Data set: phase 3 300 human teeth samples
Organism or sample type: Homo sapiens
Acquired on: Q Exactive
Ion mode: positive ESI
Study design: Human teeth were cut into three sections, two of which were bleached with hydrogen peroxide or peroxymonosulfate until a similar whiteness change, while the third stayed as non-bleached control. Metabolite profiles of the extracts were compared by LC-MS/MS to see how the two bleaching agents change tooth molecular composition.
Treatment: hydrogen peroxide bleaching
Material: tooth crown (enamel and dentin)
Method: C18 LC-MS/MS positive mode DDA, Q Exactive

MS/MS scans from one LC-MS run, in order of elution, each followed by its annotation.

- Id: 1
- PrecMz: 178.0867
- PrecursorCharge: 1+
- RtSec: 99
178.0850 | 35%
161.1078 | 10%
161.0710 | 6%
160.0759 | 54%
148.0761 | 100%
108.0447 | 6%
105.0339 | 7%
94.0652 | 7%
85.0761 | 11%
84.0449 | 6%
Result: Peaks explained: 160.0759 C10H10NO+, 148.0761 C9H10NO+, 105.0339 C7H5O+, 94.0652 C6H8N+. Composition C10H12NO2+; not identified further. (p = 1.00)

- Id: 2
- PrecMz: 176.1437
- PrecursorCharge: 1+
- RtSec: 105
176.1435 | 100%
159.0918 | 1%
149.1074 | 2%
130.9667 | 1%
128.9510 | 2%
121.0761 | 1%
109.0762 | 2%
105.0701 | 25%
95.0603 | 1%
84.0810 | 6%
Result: Composition C12H18N+; not identified further. (p = 1.00)

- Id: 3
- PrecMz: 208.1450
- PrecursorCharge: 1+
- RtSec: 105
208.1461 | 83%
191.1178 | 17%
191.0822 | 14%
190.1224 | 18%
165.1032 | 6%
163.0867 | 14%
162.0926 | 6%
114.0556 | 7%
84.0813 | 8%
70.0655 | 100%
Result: Peaks explained: 191.1178 C11H15N2O+, 165.1032 C9H13N2O+, 163.0867 C9H11N2O+, 162.0926 C10H12NO+, 84.0813 C5H10N+, 70.0655 C4H8N+. Composition C11H18N3O+; not identified further. (p = 0.93)

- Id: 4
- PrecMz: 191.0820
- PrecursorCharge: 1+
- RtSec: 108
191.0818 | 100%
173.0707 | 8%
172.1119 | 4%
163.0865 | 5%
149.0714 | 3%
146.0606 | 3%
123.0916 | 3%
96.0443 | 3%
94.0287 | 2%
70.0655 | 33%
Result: Main product ions: 173.0707 C10H9N2O+, 163.0865 C9H11N2O+, 149.0714 C8H9N2O+, 146.0606 C9H8NO+, 96.0443 C5H6NO+, 70.0655 C4H8N+. Composition C10H11N2O2+; not identified further. (p = 0.96)

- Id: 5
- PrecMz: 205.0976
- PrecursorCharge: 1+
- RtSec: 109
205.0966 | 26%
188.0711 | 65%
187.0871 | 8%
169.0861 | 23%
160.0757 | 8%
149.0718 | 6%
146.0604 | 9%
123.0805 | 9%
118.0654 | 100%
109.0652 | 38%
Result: Composition C11H13N2O2+; not identified further. (p = 1.00)

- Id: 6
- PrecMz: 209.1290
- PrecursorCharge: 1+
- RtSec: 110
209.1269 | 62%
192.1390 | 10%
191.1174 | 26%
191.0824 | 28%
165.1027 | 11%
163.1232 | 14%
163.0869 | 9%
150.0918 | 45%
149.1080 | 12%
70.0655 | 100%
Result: No annotation.

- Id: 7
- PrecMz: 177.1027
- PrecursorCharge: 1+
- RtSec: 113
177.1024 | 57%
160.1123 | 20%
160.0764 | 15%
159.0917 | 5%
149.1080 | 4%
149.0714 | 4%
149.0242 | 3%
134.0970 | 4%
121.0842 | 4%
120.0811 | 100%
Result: Fragment formulas: 160.0764 C10H10NO+, 120.0811 C8H10N+. Composition C10H13N2O+; not identified further. (p = 0.99)

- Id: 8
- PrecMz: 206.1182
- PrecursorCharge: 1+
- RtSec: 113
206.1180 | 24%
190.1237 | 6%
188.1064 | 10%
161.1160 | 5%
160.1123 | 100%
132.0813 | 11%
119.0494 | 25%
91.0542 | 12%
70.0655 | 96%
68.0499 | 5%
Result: Fragment formulas: 188.1064 C12H14NO+, 160.1123 C11H14N+, 132.0813 C9H10N+, 119.0494 C8H7O+, 91.0542 C7H7+, 70.0655 C4H8N+. Ion C12H16NO2+, likely [M+H]+ of C12H15NO2; structure open. (p = 0.98).
Chance of each structure for C12H15NO2 [M+H]+: (3-methylphenyl) pyrrolidine-2-carboxylate, Cc1cccc(OC(=O)C2CCCN2)c1: 5%; O=C(C1CCCN1)C(O)c1ccccc1 (in silico): 5%; none of these: 90%

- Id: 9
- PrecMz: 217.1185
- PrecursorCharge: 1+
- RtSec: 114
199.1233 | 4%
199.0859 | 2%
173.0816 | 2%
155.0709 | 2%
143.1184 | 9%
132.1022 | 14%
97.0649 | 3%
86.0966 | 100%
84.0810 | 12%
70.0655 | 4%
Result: Peaks explained: 132.1022 C6H14NO2+, 86.0966 C5H12N+, 84.0810 C5H10N+. Level 3: related to the [M+H]+ ion of Gly-Leu, CC(C)CC(NC(=O)CN)C(=O)O, with +CO (+27.9949 Da). That gives C9H16N2O4 ([M+H]+). The formula is firmer than the structure.

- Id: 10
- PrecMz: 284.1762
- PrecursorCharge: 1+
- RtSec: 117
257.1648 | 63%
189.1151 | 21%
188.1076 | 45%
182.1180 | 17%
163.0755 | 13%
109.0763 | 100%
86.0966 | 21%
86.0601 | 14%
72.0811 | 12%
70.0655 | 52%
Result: Main product ions: 257.1648 C16H21N2O+, 109.0763 C6H9N2+, 70.0655 C4H8N+. Composition C17H22N3O+; not identified further. (p = 0.96)

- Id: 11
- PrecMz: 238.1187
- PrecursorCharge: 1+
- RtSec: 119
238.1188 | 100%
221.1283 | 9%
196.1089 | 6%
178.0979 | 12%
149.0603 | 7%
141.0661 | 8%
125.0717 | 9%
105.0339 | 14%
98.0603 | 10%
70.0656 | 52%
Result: Composition C11H16N3O3+; not identified further. (p = 0.97)

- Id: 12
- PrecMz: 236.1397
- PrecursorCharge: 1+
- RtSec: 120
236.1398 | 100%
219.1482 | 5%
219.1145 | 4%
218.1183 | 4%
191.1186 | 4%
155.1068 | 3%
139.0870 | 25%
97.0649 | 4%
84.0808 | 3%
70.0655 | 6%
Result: Assigned ions: 191.1186 C11H15N2O+, 139.0870 C7H11N2O+, 97.0649 C6H9O+, 70.0655 C4H8N+. Composition C12H18N3O2+; not identified further. (p = 0.98)

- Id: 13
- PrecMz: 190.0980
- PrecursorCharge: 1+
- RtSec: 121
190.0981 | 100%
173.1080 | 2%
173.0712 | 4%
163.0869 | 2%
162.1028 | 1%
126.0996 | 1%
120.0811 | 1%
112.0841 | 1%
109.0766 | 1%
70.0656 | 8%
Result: Fragment formulas: 173.0712 C10H9N2O+, 163.0869 C9H11N2O+, 162.1028 C9H12N3+, 120.0811 C8H10N+, 109.0766 C6H9N2+, 70.0656 C4H8N+. Tentative composition C10H12N3O+. (p = 0.72)

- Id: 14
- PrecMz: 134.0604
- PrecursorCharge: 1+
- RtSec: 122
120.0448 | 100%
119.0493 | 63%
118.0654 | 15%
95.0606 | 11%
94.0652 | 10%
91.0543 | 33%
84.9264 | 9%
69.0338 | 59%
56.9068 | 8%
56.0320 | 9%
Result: Peaks explained: 120.0448 C7H6NO+, 91.0543 C7H7+, 69.0338 C4H5O+. Composition C8H8NO+; not identified further. (p = 0.96)

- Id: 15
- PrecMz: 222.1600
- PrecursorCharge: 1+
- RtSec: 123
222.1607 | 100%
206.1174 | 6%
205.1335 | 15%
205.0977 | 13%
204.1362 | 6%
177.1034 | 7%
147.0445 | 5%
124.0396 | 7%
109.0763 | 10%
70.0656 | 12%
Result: Main product ions: 205.1335 C12H17N2O+, 109.0763 C6H9N2+, 70.0656 C4H8N+. Composition C12H20N3O+; not identified further. (p = 0.91)

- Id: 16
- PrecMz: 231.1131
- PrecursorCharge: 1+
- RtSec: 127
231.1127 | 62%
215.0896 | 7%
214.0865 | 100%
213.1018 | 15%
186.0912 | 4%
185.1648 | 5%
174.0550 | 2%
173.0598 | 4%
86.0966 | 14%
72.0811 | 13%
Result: Assigned ions: 214.0865 C13H12NO2+, 213.1018 C13H13N2O+, 72.0811 C4H10N+. Ion C13H15N2O2+, likely [M+H]+ of C13H14N2O2; structure open. (p = 0.96)

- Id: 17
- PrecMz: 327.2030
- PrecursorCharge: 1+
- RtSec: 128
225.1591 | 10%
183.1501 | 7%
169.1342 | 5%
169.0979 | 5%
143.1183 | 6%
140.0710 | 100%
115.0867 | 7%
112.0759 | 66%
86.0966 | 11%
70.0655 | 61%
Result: Fragment formulas: 140.0710 C7H10NO2+, 112.0759 C6H10NO+. Ion C15H27N4O4+, likely [M+H]+ of C15H26N4O4; structure open. (p = 0.99)

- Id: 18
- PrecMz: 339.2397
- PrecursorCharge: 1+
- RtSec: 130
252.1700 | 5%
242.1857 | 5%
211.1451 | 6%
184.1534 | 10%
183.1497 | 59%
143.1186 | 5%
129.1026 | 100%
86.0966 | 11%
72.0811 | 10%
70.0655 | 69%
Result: Main product ions: 211.1451 C11H19N2O2+, 183.1497 C10H19N2O+, 129.1026 C6H13N2O+, 86.0966 C5H12N+, 72.0811 C4H10N+, 70.0655 C4H8N+. Ion C17H31N4O3+, likely [M+H]+ of C17H30N4O3; structure open. Likely class: Carboxylic acids and derivatives. (p = 0.95)

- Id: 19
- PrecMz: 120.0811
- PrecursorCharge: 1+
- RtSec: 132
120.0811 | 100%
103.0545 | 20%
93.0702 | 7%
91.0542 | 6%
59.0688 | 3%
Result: Assigned ions: 103.0545 C8H7+, 93.0702 C7H9+, 91.0542 C7H7+. Composition C8H10N+; not identified further. (p = 1.00)

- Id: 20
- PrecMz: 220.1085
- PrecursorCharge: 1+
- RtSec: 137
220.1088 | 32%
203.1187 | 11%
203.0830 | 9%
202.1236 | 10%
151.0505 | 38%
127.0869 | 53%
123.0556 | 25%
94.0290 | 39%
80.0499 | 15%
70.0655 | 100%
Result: Peaks explained: 127.0869 C6H11N2O+, 94.0290 C5H4NO+, 70.0655 C4H8N+. Ion C11H14N3O2+, likely [M+H]+ of C11H13N3O2; structure open. (p = 0.86).
Chance of each structure for C11H13N3O2 [M+H]+: O=C(c1ccc[nH]1)N1CC(=O)N(C2CC2)C1 (in silico): 13%; none of these: 87%
